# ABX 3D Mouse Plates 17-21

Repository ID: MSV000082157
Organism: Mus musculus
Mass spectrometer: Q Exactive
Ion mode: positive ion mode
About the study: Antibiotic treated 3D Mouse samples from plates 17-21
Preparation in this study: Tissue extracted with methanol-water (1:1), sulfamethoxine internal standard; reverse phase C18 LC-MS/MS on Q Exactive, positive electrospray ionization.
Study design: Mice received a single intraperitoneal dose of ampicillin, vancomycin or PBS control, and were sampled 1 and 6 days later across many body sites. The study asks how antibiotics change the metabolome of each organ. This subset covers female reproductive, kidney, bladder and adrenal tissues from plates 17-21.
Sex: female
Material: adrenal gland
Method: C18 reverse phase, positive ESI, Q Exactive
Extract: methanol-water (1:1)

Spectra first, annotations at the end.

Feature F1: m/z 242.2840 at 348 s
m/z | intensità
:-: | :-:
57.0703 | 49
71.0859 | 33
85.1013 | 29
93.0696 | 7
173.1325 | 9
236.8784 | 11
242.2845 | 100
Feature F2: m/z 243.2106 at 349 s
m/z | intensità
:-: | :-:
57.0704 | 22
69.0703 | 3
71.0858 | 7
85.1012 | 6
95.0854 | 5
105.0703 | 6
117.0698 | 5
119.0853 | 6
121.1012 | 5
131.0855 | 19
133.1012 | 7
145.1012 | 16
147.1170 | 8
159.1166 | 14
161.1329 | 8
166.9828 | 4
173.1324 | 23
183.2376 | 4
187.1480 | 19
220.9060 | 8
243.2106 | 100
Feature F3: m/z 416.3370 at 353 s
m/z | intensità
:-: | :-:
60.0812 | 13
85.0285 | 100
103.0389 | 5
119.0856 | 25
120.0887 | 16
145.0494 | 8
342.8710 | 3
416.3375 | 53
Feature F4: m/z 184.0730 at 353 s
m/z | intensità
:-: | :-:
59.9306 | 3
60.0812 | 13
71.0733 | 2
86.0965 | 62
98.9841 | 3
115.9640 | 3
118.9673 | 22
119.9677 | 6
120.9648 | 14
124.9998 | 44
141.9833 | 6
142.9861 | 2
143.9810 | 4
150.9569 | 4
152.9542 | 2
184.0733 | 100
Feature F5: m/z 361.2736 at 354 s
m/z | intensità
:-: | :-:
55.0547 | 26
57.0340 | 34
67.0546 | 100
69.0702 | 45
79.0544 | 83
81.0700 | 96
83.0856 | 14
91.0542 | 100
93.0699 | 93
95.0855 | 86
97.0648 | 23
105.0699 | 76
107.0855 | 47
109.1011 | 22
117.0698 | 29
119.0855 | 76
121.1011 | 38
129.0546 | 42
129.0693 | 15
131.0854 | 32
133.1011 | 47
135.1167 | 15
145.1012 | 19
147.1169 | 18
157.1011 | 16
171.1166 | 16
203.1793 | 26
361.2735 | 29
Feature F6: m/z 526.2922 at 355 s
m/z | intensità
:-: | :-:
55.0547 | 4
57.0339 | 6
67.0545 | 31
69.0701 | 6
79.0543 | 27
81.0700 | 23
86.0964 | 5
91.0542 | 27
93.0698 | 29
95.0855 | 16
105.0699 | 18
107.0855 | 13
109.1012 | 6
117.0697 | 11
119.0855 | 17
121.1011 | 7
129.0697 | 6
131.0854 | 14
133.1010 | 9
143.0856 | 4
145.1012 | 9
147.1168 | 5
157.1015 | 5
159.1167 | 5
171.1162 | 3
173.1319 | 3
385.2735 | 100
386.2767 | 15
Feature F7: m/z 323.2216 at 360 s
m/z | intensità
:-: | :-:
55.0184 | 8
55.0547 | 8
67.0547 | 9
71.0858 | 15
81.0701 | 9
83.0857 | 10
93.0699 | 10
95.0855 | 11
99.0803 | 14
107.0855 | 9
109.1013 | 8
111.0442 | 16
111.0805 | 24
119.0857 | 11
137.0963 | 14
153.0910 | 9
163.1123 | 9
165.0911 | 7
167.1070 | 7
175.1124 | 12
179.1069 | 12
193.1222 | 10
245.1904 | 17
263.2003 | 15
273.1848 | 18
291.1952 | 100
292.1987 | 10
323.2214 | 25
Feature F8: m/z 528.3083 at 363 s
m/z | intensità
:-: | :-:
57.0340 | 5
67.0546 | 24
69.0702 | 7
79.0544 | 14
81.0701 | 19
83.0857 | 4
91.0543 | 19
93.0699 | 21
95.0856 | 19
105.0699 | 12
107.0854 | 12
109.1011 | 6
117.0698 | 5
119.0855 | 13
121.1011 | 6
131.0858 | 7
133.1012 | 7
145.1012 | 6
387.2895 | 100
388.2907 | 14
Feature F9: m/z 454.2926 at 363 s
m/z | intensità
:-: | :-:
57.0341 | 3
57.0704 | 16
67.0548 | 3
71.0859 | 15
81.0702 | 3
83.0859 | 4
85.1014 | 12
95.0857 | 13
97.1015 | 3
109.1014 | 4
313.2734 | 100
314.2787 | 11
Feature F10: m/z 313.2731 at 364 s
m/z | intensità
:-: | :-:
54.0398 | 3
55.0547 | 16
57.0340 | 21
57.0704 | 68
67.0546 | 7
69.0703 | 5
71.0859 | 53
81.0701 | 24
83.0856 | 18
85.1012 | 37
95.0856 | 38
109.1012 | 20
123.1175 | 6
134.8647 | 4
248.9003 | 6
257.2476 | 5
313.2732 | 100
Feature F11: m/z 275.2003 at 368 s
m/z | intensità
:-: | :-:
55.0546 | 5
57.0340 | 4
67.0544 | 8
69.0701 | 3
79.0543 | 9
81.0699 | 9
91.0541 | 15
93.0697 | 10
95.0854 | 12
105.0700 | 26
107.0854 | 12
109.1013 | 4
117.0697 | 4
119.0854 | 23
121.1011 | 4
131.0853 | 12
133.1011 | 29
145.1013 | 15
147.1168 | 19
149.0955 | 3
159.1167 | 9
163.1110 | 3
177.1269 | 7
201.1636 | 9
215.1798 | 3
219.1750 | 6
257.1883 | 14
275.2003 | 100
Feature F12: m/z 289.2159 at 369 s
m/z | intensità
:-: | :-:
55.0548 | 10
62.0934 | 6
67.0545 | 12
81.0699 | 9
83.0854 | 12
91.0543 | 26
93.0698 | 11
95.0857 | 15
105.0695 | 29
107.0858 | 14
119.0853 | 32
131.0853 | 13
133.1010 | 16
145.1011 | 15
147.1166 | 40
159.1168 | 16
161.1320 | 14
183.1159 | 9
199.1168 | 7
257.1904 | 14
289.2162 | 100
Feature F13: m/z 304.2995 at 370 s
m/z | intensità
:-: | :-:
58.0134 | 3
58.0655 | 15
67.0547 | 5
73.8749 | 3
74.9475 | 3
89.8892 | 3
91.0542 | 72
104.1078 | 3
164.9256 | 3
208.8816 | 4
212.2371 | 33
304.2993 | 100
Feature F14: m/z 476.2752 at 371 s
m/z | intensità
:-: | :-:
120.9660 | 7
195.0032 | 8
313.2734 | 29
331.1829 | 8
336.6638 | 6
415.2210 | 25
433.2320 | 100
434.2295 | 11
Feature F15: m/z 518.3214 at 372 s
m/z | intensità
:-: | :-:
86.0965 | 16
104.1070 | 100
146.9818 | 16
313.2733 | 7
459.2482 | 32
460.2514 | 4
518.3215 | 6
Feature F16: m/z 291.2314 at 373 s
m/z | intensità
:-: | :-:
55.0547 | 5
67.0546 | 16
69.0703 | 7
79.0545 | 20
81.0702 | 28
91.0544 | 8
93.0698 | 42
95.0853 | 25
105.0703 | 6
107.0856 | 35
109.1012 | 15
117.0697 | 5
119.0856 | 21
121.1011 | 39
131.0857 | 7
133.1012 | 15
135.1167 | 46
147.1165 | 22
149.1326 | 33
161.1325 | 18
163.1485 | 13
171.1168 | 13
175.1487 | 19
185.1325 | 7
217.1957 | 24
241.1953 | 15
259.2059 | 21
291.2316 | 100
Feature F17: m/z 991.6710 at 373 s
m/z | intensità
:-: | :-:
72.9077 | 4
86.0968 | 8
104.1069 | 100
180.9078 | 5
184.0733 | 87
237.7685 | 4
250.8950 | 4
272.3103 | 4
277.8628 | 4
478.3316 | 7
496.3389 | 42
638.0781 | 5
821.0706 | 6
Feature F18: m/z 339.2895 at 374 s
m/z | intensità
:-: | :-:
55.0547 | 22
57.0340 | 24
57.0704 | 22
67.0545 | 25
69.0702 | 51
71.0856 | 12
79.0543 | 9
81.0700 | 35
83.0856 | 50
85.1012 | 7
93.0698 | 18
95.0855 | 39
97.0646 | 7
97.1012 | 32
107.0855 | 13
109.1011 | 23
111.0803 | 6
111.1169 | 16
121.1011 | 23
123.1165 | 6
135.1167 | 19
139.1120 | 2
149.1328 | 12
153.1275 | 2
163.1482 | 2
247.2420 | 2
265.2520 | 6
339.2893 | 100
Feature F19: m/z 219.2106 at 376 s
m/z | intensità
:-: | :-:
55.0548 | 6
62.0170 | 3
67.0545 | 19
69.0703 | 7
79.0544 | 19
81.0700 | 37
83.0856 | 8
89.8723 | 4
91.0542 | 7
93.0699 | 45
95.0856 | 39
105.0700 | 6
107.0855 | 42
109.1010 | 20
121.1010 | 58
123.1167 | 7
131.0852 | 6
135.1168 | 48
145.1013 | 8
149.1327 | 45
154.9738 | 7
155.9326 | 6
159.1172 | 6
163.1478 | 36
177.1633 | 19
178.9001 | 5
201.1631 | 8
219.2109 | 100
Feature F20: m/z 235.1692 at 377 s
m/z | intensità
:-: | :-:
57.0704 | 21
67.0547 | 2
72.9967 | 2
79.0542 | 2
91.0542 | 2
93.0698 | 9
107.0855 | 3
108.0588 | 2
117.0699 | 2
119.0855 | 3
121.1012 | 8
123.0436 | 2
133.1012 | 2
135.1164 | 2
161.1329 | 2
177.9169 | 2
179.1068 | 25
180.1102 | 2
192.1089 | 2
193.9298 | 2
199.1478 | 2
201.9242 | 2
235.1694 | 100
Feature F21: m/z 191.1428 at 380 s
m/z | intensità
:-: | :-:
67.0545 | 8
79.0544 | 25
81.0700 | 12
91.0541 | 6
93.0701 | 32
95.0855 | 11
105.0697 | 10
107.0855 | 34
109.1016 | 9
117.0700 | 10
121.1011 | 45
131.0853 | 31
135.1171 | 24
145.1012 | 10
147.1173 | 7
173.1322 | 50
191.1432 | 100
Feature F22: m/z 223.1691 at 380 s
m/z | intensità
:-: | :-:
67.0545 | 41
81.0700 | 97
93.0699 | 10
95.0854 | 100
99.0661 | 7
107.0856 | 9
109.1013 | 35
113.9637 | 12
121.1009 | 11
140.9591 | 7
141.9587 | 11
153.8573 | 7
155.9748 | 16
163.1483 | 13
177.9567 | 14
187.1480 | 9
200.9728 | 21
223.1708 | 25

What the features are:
F1 (242.2840): The ion is C16H36N+. Class: Organonitrogen compounds.
Peaks:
m/z 57.0703 C4H9+ (loss of C12H27N)
m/z 71.0859 C5H11+ (loss of C11H25N)
m/z 85.1013 C6H13+ (loss of C10H23N)
m/z 242.2845 precursor
F2 (243.2106): The ion is C18H27+. Confidence 1.00.
Structure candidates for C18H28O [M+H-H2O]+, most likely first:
CCC=CCC=CCC=CC=CC(O)CC=CCC (in silico) 4%
CCC=CCC=CC=CC(O)CC=CCC=CCC (in silico) 3%
CCC=CCC=CCC=CCC=CC=CC(O)CC (in silico) 3%
not listed 90%
Peaks:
m/z 57.0704 C4H9+ (loss of C14H18)
m/z 69.0703 C5H9+ (loss of C13H18)
m/z 71.0858 C5H11+ (loss of C13H16)
m/z 85.1012 C6H13+ (loss of C12H14)
m/z 95.0854 C7H11+ (loss of C11H16)
m/z 105.0703 C8H9+ (loss of C10H18)
m/z 117.0698 C9H9+ (loss of C9H18)
m/z 119.0853 C9H11+ (loss of C9H16)
m/z 121.1012 C9H13+ (loss of C9H14)
m/z 131.0855 C10H11+ (loss of C8H16)
m/z 133.1012 C10H13+ (loss of C8H14)
m/z 145.1012 C11H13+ (loss of C7H14)
m/z 147.1170 C11H15+ (loss of C7H12)
m/z 159.1166 C12H15+ (loss of C6H12)
m/z 161.1329 C12H17+ (loss of C6H10)
m/z 173.1324 C13H17+ (loss of C5H10)
m/z 187.1480 C14H19+ (loss of C4H8)
m/z 243.2106 precursor
F3 (416.3370): [M+H]+ of CAR 16:0;O, C23H45NO5 (rule-based lipid annotation).
Peaks:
m/z 60.0812 C3H10N+
m/z 85.0285 C4H5O2+
m/z 103.0389 C4H7O3+
m/z 119.0856 C9H11+
m/z 145.0494 C6H9O4+
m/z 416.3375 precursor
F4 (184.0730): The ion is C5H15NO4P+. Confidence 1.00.
Peaks:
m/z 60.0812 C3H10N+ (loss of C2H5O4P)
m/z 86.0965 C5H12N+ (loss of H3PO4)
m/z 98.9841 H4O4P+ (loss of C5H11N)
m/z 124.9998 C2H6O4P+ (loss of C3H9N)
m/z 184.0733 precursor
F5 (361.2736): The ion is C23H37O3+. Confidence 1.00.
Peaks:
m/z 55.0547 C4H7+
m/z 57.0340 C3H5O+
m/z 67.0546 C5H7+
m/z 69.0702 C5H9+
m/z 79.0544 C6H7+
m/z 81.0700 C6H9+
m/z 83.0856 C6H11+
m/z 91.0542 C7H7+
m/z 93.0699 C7H9+
m/z 95.0855 C7H11+
m/z 97.0648 C6H9O+
m/z 105.0699 C8H9+
m/z 107.0855 C8H11+
m/z 109.1011 C8H13+
m/z 117.0698 C9H9+
m/z 119.0855 C9H11+
m/z 121.1011 C9H13+
m/z 129.0546 C6H9O3+
m/z 129.0693 C10H9+
m/z 131.0854 C10H11+
m/z 133.1011 C10H13+
m/z 135.1167 C10H15+
m/z 145.1012 C11H13+
m/z 147.1169 C11H15+
m/z 157.1011 C12H13+
m/z 171.1166 C13H15+ (loss of C10H22O3)
m/z 203.1793 C15H23+ (loss of C8H14O3)
m/z 361.2735 precursor
F6 (526.2922): lysophosphatidylethanolamine; LPE 22:6; C27H44NO7P; [M+H]+.
Peaks:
m/z 55.0547 C4H7+
m/z 57.0339 C3H5O+
m/z 67.0545 C5H7+
m/z 69.0701 C5H9+
m/z 79.0543 C6H7+
m/z 81.0700 C6H9+
m/z 91.0542 C7H7+
m/z 93.0698 C7H9+
m/z 95.0855 C7H11+
m/z 105.0699 C8H9+
m/z 107.0855 C8H11+
m/z 109.1012 C8H13+
m/z 117.0697 C9H9+
m/z 119.0855 C9H11+
m/z 121.1011 C9H13+
m/z 129.0697 C10H9+
m/z 131.0854 C10H11+
m/z 133.1010 C10H13+
m/z 145.1012 C11H13+
m/z 147.1168 C11H15+
m/z 157.1015 C12H13+
m/z 159.1167 C12H15+
m/z 385.2735 C25H37O3+ (loss of C2H8NO4P)
F7 (323.2216): The ion is C19H31O4+. Class: Fatty Acyls.
Peaks:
m/z 55.0184 C3H3O+
m/z 55.0547 C4H7+
m/z 67.0547 C5H7+
m/z 71.0858 C5H11+
m/z 81.0701 C6H9+
m/z 83.0857 C6H11+
m/z 93.0699 C7H9+
m/z 95.0855 C7H11+
m/z 99.0803 C6H11O+
m/z 107.0855 C8H11+
m/z 109.1013 C8H13+
m/z 111.0442 C6H7O2+
m/z 111.0805 C7H11O+
m/z 119.0857 C9H11+
m/z 137.0963 C9H13O+ (loss of C10H18O3)
m/z 153.0910 C9H13O2+ (loss of C10H18O2)
m/z 163.1123 C11H15O+ (loss of C8H16O3)
m/z 165.0911 C10H13O2+ (loss of C9H18O2)
m/z 167.1070 C10H15O2+ (loss of C9H16O2)
m/z 175.1124 C12H15O+ (loss of C7H16O3)
m/z 179.1069 C11H15O2+ (loss of C8H16O2)
m/z 193.1222 C12H17O2+ (loss of C7H14O2)
m/z 245.1904 C17H25O+ (loss of C2H6O3)
m/z 263.2003 C17H27O2+ (loss of C2H4O2)
m/z 273.1848 C18H25O2+ (loss of CH6O2)
m/z 291.1952 C18H27O3+ (loss of CH4O)
m/z 323.2214 precursor
F8 (528.3083): Level 3: LPE 22:5 | C27H46NO7P | [M+H]+.
Peaks:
m/z 57.0340 C3H5O+
m/z 67.0546 C5H7+
m/z 69.0702 C5H9+
m/z 79.0544 C6H7+
m/z 81.0701 C6H9+
m/z 83.0857 C6H11+
m/z 91.0543 C7H7+
m/z 93.0699 C7H9+
m/z 95.0856 C7H11+
m/z 105.0699 C8H9+
m/z 107.0854 C8H11+
m/z 109.1011 C8H13+
m/z 117.0698 C9H9+
m/z 119.0855 C9H11+
m/z 121.1011 C9H13+
m/z 131.0858 C10H11+
m/z 133.1012 C10H13+
m/z 145.1012 C11H13+
m/z 387.2895 C25H39O3+ (loss of C2H8NO4P)
F9 (454.2926): Fragments are those of a lysophosphatidylethanolamine. Mass fits LPE 16:0, C21H44NO7P, as [M+H]+.
Peaks:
m/z 57.0704 C4H9+
m/z 71.0859 C5H11+
m/z 85.1014 C6H13+
m/z 95.0857 C7H11+
m/z 313.2734 C19H37O3+ (loss of C2H8NO4P)
F10 (313.2731): The ion is C19H37O3+. Class: Glycerolipids. Possibly formed in the source. Confidence 1.00.
Peaks:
m/z 55.0547 C4H7+
m/z 57.0340 C3H5O+
m/z 57.0704 C4H9+
m/z 67.0546 C5H7+
m/z 69.0703 C5H9+
m/z 71.0859 C5H11+
m/z 81.0701 C6H9+
m/z 83.0856 C6H11+
m/z 85.1012 C6H13+
m/z 95.0856 C7H11+
m/z 109.1012 C8H13+
m/z 123.1175 C9H15+ (loss of C10H22O3)
m/z 257.2476 C16H33O2+ (loss of C3H4O)
m/z 313.2732 precursor
F11 (275.2003): The ion is C18H27O2+. Class: Fatty Acyls. Confidence 1.00.
Peaks:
m/z 55.0546 C4H7+
m/z 57.0340 C3H5O+
m/z 67.0544 C5H7+
m/z 69.0701 C5H9+
m/z 79.0543 C6H7+ (loss of C12H20O2)
m/z 81.0699 C6H9+ (loss of C12H18O2)
m/z 91.0541 C7H7+ (loss of C11H20O2)
m/z 93.0697 C7H9+ (loss of C11H18O2)
m/z 95.0854 C7H11+ (loss of C11H16O2)
m/z 105.0700 C8H9+ (loss of C10H18O2)
m/z 107.0854 C8H11+ (loss of C10H16O2)
m/z 109.1013 C8H13+ (loss of C10H14O2)
m/z 117.0697 C9H9+ (loss of C9H18O2)
m/z 119.0854 C9H11+ (loss of C9H16O2)
m/z 121.1011 C9H13+ (loss of C9H14O2)
m/z 131.0853 C10H11+ (loss of C8H16O2)
m/z 133.1011 C10H13+ (loss of C8H14O2)
m/z 145.1013 C11H13+ (loss of C7H14O2)
m/z 147.1168 C11H15+ (loss of C7H12O2)
m/z 149.0955 C10H13O+ (loss of C8H14O)
m/z 159.1167 C12H15+ (loss of C6H12O2)
m/z 163.1110 C11H15O+ (loss of C7H12O)
m/z 177.1269 C12H17O+ (loss of C6H10O)
m/z 201.1636 C15H21+ (loss of C3H6O2)
m/z 215.1798 C16H23+ (loss of C2H4O2)
m/z 219.1750 C15H23O+ (loss of C3H4O)
m/z 275.2003 precursor
F12 (289.2159): The ion is C19H29O2+.
Peaks:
m/z 55.0548 C4H7+
m/z 67.0545 C5H7+
m/z 81.0699 C6H9+
m/z 83.0854 C6H11+
m/z 91.0543 C7H7+ (loss of C12H22O2)
m/z 93.0698 C7H9+ (loss of C12H20O2)
m/z 95.0857 C7H11+ (loss of C12H18O2)
m/z 105.0695 C8H9+ (loss of C11H20O2)
m/z 107.0858 C8H11+ (loss of C11H18O2)
m/z 119.0853 C9H11+ (loss of C10H18O2)
m/z 131.0853 C10H11+ (loss of C9H18O2)
m/z 133.1010 C10H13+ (loss of C9H16O2)
m/z 145.1011 C11H13+ (loss of C8H16O2)
m/z 147.1166 C11H15+ (loss of C8H14O2)
m/z 159.1168 C12H15+ (loss of C7H14O2)
m/z 161.1320 C12H17+ (loss of C7H12O2)
m/z 257.1904 C18H25O+ (loss of CH4O)
m/z 289.2162 precursor
F13 (304.2995): [M]+ of C21H38N: Benzododecinium, CCCCCCCCCCCC[N+](C)(C)Cc1ccccc1, or an isomer much like it. Class: Benzene and substituted derivatives. Confidence 0.95.
Structure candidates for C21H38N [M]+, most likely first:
Benzododecinium, CCCCCCCCCCCC[N+](C)(C)Cc1ccccc1 95%
not listed 5%
Peaks:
m/z 58.0655 C3H8N+
m/z 67.0547 C5H7+
m/z 91.0542 C7H7+
m/z 212.2371 C14H30N+ (loss of C7H8)
m/z 304.2993 precursor
F14 (476.2752): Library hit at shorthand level: LPE 16:0 | C21H44NO7P | [M+Na]+. Belongs to lysophosphatidylethanolamine.
Peaks:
m/z 195.0032 C3H9NaO6P+
m/z 313.2734 C19H37O3+ (loss of C2H7NNaO4P)
m/z 415.2210 C19H37NaO6P+ (loss of C2H7NO)
m/z 433.2320 C19H39NaO7P+ (loss of C2H5N)
F15 (518.3214): Lipid LPC 16:0 (C24H50NO7P, [M+Na]+), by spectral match. Belongs to lysophosphatidylcholine.
Peaks:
m/z 86.0965 C5H12N+
m/z 104.1070 C5H14NO+
m/z 146.9818 C2H5NaO4P+
m/z 313.2733 C19H37O3+
m/z 459.2482 C21H41NaO7P+ (loss of C3H9N)
m/z 518.3215 precursor
F16 (291.2314): The ion is C19H31O2+. Class: Fatty Acyls. Confidence 1.00.
Peaks:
m/z 55.0547 C4H7+
m/z 67.0546 C5H7+
m/z 69.0703 C5H9+
m/z 79.0545 C6H7+
m/z 81.0702 C6H9+
m/z 91.0544 C7H7+
m/z 93.0698 C7H9+ (loss of C12H22O2)
m/z 95.0853 C7H11+ (loss of C12H20O2)
m/z 105.0703 C8H9+ (loss of C11H22O2)
m/z 107.0856 C8H11+ (loss of C11H20O2)
m/z 109.1012 C8H13+ (loss of C11H18O2)
m/z 117.0697 C9H9+ (loss of C10H22O2)
m/z 119.0856 C9H11+ (loss of C10H20O2)
m/z 121.1011 C9H13+ (loss of C10H18O2)
m/z 131.0857 C10H11+ (loss of C9H20O2)
m/z 133.1012 C10H13+ (loss of C9H18O2)
m/z 135.1167 C10H15+ (loss of C9H16O2)
m/z 147.1165 C11H15+ (loss of C8H16O2)
m/z 149.1326 C11H17+ (loss of C8H14O2)
m/z 161.1325 C12H17+ (loss of C7H14O2)
m/z 163.1485 C12H19+ (loss of C7H12O2)
m/z 175.1487 C13H19+ (loss of C6H12O2)
m/z 217.1957 C16H25+ (loss of C3H6O2)
m/z 241.1953 C18H25+ (loss of CH6O2)
m/z 259.2059 C18H27O+ (loss of CH4O)
m/z 291.2316 precursor
F17 (991.6710): The ion is C48H101N2O14P2+. Class: Glycerophospholipids. Confidence 0.98.
Peaks:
m/z 86.0968 C5H12N+
m/z 104.1069 C5H14NO+
m/z 184.0733 C5H15NO4P+
m/z 478.3316 C31H44NO3+
m/z 496.3389 C24H51NO7P+
F18 (339.2895): C21H39O3+; most likely C21H40O4 as [M+H-H2O]+. No structure assigned.
Peaks:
m/z 55.0547 C4H7+
m/z 57.0340 C3H5O+
m/z 57.0704 C4H9+
m/z 67.0545 C5H7+
m/z 69.0702 C5H9+
m/z 71.0856 C5H11+
m/z 79.0543 C6H7+
m/z 81.0700 C6H9+
m/z 83.0856 C6H11+
m/z 85.1012 C6H13+
m/z 93.0698 C7H9+
m/z 95.0855 C7H11+
m/z 97.0646 C6H9O+
m/z 97.1012 C7H13+
m/z 107.0855 C8H11+
m/z 109.1011 C8H13+
m/z 111.0803 C7H11O+
m/z 111.1169 C8H15+
m/z 121.1011 C9H13+
m/z 123.1165 C9H15+
m/z 135.1167 C10H15+
m/z 139.1120 C9H15O+
m/z 149.1328 C11H17+ (loss of C10H22O3)
m/z 153.1275 C10H17O+ (loss of C11H22O2)
m/z 163.1482 C12H19+ (loss of C9H20O3)
m/z 247.2420 C18H31+ (loss of C3H8O3)
m/z 265.2520 C18H33O+ (loss of C3H6O2)
m/z 339.2893 precursor
F19 (219.2106): The ion is C16H27+.
Peaks:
m/z 55.0548 C4H7+ (loss of C12H20)
m/z 67.0545 C5H7+ (loss of C11H20)
m/z 69.0703 C5H9+ (loss of C11H18)
m/z 79.0544 C6H7+ (loss of C10H20)
m/z 81.0700 C6H9+ (loss of C10H18)
m/z 83.0856 C6H11+ (loss of C10H16)
m/z 91.0542 C7H7+ (loss of C9H20)
m/z 93.0699 C7H9+ (loss of C9H18)
m/z 95.0856 C7H11+ (loss of C9H16)
m/z 105.0700 C8H9+ (loss of C8H18)
m/z 107.0855 C8H11+ (loss of C8H16)
m/z 109.1010 C8H13+ (loss of C8H14)
m/z 121.1010 C9H13+ (loss of C7H14)
m/z 123.1167 C9H15+ (loss of C7H12)
m/z 135.1168 C10H15+ (loss of C6H12)
m/z 149.1327 C11H17+ (loss of C5H10)
m/z 163.1478 C12H19+ (loss of C4H8)
m/z 177.1633 C13H21+ (loss of C3H6)
m/z 219.2109 precursor
F20 (235.1692): C15H23O2+; most likely C15H22O2 as [M+H]+. No structure assigned. Class: Benzene and substituted derivatives. Confidence 0.95.
Structure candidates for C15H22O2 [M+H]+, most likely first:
3,5-Di-tert-butylbenzoic acid, CC(C)(C)c1cc(C(=O)O)cc(C(C)(C)C)c1 14%
3,5-Ditert-butyl-4-hydroxybenzaldehyde, CC(C)(C)c1cc(C=O)cc(C(C)(C)C)c1O 7%
3,5-Di-tert-butylsalicylaldehyde, CC(C)(C)c1cc(C=O)c(O)c(C(C)(C)C)c1 6%
3,4-ditert-butylbenzoic acid, CC(C)(C)c1ccc(C(=O)O)cc1C(C)(C)C 4%
3,5-bis(2-methylpropyl)benzoic acid, CC(C)Cc1cc(CC(C)C)cc(C(=O)O)c1 3%
not listed 66%
Peaks:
m/z 57.0704 C4H9+ (loss of C11H14O2)
m/z 67.0547 C5H7+ (loss of C10H16O2)
m/z 79.0542 C6H7+ (loss of C9H16O2)
m/z 91.0542 C7H7+ (loss of C8H16O2)
m/z 93.0698 C7H9+ (loss of C8H14O2)
m/z 107.0855 C8H11+ (loss of C7H12O2)
m/z 117.0699 C9H9+ (loss of C6H14O2)
m/z 119.0855 C9H11+ (loss of C6H12O2)
m/z 121.1012 C9H13+ (loss of C6H10O2)
m/z 123.0436 C7H7O2+ (loss of C8H16)
m/z 133.1012 C10H13+ (loss of C5H10O2)
m/z 135.1164 C10H15+ (loss of C5H8O2)
m/z 161.1329 C12H17+ (loss of C3H6O2)
m/z 179.1068 C11H15O2+ (loss of C4H8)
m/z 199.1478 C15H19+ (loss of 2 H2O)
m/z 235.1694 precursor
F21 (191.1428): The ion is C13H19O+.
Peaks:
m/z 67.0545 C5H7+ (loss of C8H12O)
m/z 79.0544 C6H7+ (loss of C7H12O)
m/z 81.0700 C6H9+ (loss of C7H10O)
m/z 91.0541 C7H7+ (loss of C6H12O)
m/z 93.0701 C7H9+ (loss of C6H10O)
m/z 95.0855 C7H11+ (loss of C6H8O)
m/z 105.0697 C8H9+ (loss of C5H10O)
m/z 107.0855 C8H11+ (loss of C5H8O)
m/z 109.1016 C8H13+ (loss of C5H6O)
m/z 117.0700 C9H9+ (loss of C4H10O)
m/z 121.1011 C9H13+ (loss of C4H6O)
m/z 131.0853 C10H11+ (loss of C3H8O)
m/z 135.1171 C10H15+ (loss of C3H4O)
m/z 145.1012 C11H13+ (loss of C2H6O)
m/z 147.1173 C11H15+ (loss of C2H4O)
m/z 173.1322 C13H17+ (loss of H2O)
m/z 191.1432 precursor
F22 (223.1691): The ion is C14H23O2+.
Peaks:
m/z 67.0545 C5H7+ (loss of C9H16O2)
m/z 81.0700 C6H9+ (loss of C8H14O2)
m/z 93.0699 C7H9+ (loss of C7H14O2)
m/z 95.0854 C7H11+ (loss of C7H12O2)
m/z 107.0856 C8H11+ (loss of C6H12O2)
m/z 109.1013 C8H13+ (loss of C6H10O2)
m/z 121.1009 C9H13+ (loss of C5H10O2)
m/z 163.1483 C12H19+ (loss of C2H4O2)
m/z 187.1480 C14H19+ (loss of 2 H2O)
m/z 223.1708 precursor
